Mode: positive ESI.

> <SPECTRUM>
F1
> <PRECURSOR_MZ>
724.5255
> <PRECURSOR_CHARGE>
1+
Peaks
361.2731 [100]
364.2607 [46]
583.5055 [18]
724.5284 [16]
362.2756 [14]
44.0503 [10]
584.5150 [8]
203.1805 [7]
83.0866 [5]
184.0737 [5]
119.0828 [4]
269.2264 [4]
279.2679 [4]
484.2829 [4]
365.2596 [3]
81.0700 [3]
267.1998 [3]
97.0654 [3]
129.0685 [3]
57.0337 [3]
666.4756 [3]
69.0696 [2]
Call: Ion C41H75NO7P+, likely [M+H]+ of C41H74NO7P; structure open. Class: Glycerophospholipids. Observed at 1.1 min.
Assigned peaks: m/z 44.0503 C2H6N+; m/z 83.0866 C6H11+; m/z 203.1805 C15H23+; m/z 269.2264 C20H29+; m/z 279.2679 C19H35O+; m/z 361.2731 C23H37O3+; m/z 583.5055 C39H67O3+ (loss of C2H8NO4P); m/z 584.5150 C35H71NO3P+ (loss of C6H4O4); m/z 724.5284 C41H75NO7P+ precursor

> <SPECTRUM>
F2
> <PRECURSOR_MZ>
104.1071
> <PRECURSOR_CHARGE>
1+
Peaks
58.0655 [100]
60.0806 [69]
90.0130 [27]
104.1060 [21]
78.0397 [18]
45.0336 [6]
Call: The ion is C5H14NO+. Class: Organonitrogen compounds. May be an in-source fragment. Observed at 1.2 min.
Assigned peaks: m/z 45.0336 C2H5O+ (loss of C3H9N); m/z 58.0655 C3H8N+ (loss of C2H6O); m/z 60.0806 C3H10N+ (loss of C2H4O); m/z 104.1060 C5H14NO+ precursor

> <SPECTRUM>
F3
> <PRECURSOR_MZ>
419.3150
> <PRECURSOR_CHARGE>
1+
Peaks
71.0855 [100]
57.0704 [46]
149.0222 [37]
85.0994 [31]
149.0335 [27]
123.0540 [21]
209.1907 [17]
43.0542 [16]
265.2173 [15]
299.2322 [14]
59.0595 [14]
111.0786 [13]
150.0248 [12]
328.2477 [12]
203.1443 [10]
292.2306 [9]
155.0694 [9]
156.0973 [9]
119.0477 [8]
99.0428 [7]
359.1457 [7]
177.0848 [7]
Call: Ion C26H43O4+, likely [M+H]+ of C26H42O4; structure open. Class: Benzene and substituted derivatives. Observed at 1.3 min.
Assigned peaks: m/z 43.0542 C3H7+; m/z 57.0704 C4H9+; m/z 71.0855 C5H11+; m/z 99.0428 C5H7O2+; m/z 149.0222 C8H5O3+; m/z 155.0694 C8H11O3+; m/z 203.1443 C14H19O+; m/z 209.1907 C14H25O+; m/z 265.2173 C17H29O2+ (loss of C9H14O2)
Possible structures for C26H42O4 [M+H]+ (probability): Diisononyl phthalate, CC(C)CCCCCCOC(=O)c1ccccc1C(=O)OCCCCCCC(C)C 13%; Bis(3,5,5-trimethylhexyl) phthalate, CC(CCOC(=O)c1ccccc1C(=O)OCCC(C)CC(C)(C)C)CC(C)(C)C 12%; bis(4,6-dimethylheptyl) benzene-1,2-dicarboxylate, CC(C)CC(C)CCCOC(=O)c1ccccc1C(=O)OCCCC(C)CC(C)C 7%; bis(4,5,5-trimethylhexyl) benzene-1,2-dicarboxylate, CC(CCCOC(=O)c1ccccc1C(=O)OCCCC(C)C(C)(C)C)C(C)(C)C 7%; CC(C)CCCCCCOC(=O)c1ccccc1C(=O)OCCC(C)CC(C)(C)C 5%; something else 56%

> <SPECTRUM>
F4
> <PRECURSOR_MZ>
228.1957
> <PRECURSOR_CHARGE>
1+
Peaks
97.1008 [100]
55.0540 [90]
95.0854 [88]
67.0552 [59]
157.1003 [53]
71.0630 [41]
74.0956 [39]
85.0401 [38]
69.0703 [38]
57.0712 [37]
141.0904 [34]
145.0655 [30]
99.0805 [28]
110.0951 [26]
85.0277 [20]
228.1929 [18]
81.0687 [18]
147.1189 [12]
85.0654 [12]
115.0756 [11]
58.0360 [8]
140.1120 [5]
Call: Ion C13H26NO2+, likely [M+H]+ of C13H25NO2; structure open. Observed at 1.4 min.
Assigned peaks: m/z 55.0540 C4H7+ (loss of C9H19NO2); m/z 67.0552 C5H7+ (loss of C8H19NO2); m/z 69.0703 C5H9+ (loss of C8H17NO2); m/z 74.0956 C4H12N+ (loss of C9H14O2); m/z 81.0687 C6H9+ (loss of C7H17NO2); m/z 85.0277 C4H5O2+ (loss of C9H21N); m/z 85.0654 C5H9O+ (loss of C8H17NO); m/z 95.0854 C7H11+ (loss of C6H15NO2); m/z 97.1008 C7H13+ (loss of C6H13NO2); m/z 99.0805 C6H11O+ (loss of C7H15NO); m/z 110.0951 C7H12N+ (loss of C6H14O2); m/z 115.0756 C6H11O2+ (loss of C7H15N); m/z 141.0904 C8H13O2+ (loss of C5H13N); m/z 228.1929 C13H26NO2+ precursor

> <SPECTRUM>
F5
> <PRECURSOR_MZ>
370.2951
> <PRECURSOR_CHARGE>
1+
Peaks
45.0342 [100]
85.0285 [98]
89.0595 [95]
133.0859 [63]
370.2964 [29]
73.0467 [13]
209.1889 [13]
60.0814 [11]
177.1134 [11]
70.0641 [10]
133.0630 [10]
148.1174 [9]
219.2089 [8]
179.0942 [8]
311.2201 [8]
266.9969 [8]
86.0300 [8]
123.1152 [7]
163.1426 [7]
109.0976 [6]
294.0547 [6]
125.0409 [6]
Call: CAR 14:1, C21H39NO4, [M+H]+; acylcarnitine by its class-specific fragments. Observed at 1.7 min.
Assigned peaks: m/z 45.0342 C2H5O+; m/z 60.0814 C3H10N+; m/z 70.0641 C4H8N+; m/z 85.0285 C4H5O2+; m/z 209.1889 C14H25O+ (loss of C7H15NO3); m/z 219.2089 C16H27+ (loss of C5H13NO4); m/z 311.2201 C18H31O4+ (loss of C3H9N); m/z 370.2964 C21H40NO4+ precursor

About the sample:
Sample origin: Homo sapiens
Instrument: 6545 Q-TOF LC/MS
Study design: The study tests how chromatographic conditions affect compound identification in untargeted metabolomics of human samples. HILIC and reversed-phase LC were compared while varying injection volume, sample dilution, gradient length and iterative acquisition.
Run details: dose: 10 uL injection
Data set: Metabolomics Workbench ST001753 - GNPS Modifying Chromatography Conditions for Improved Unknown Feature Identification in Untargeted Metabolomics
